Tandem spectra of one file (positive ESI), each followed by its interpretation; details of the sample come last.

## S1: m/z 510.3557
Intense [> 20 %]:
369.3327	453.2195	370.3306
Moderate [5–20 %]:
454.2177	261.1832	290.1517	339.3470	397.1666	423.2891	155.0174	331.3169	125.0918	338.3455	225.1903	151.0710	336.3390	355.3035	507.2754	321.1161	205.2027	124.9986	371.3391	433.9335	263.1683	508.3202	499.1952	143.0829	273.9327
LPE 20:0, C25H52NO7P, [M+H]+; lysophosphatidylethanolamine by its class-specific fragments. Eluted at 486 s.

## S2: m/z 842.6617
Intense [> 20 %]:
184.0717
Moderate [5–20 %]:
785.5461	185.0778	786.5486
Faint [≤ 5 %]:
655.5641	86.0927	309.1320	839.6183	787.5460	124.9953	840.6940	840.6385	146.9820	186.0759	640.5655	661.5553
Ion C48H93NO8P+, likely [M+H]+ of C48H92NO8P; structure open. Class: Glycerophospholipids. Confidence 0.98. Eluted at 592 s.

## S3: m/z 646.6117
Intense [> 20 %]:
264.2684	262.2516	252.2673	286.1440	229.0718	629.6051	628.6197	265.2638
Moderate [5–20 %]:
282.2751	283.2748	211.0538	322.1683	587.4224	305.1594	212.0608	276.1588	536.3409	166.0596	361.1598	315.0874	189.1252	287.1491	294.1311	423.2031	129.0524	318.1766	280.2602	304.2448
Lipid: Cer 42:3;O2 (C42H79NO3, [M+H]+). Only the total of carbons and double bonds is known. Eluted at 666 s.

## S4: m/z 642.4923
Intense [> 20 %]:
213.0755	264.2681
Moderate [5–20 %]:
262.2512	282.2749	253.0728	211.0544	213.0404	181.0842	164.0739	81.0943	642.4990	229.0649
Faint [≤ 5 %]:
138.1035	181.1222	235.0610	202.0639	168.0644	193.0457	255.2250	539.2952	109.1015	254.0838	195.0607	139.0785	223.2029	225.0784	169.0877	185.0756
[M+H]+ of HexCer 30:2;O2, C36H67NO8 (rule-based lipid annotation). Only the total of carbons and double bonds is known. Eluted at 669 s.

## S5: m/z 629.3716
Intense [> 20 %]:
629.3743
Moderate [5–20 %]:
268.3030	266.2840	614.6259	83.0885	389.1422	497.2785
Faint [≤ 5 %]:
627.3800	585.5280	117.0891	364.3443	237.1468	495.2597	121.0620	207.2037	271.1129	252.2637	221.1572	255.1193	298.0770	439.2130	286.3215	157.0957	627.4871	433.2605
Unknown. Eluted at 695 s.

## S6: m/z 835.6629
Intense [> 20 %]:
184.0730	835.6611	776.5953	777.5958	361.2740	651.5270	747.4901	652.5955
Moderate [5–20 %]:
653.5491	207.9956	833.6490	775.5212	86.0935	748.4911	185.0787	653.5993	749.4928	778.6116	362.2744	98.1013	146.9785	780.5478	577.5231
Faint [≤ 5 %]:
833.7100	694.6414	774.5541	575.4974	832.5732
Ion formula C47H93N2NaO6P+; adduct and structure open. Class: Sphingolipids. Confidence 0.93. Eluted at 792 s.

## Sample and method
Sample origin: Homo sapiens
Mass spectrometer: maXis
Sample metadata: method: Bruker maXis Impact II, C18 reversed-phase LC-MS/MS; clinical group: cystic fibrosis; extract: ethyl acetate and methanol; material: sputum
Dataset: Longitudinal CF Sputum Samples
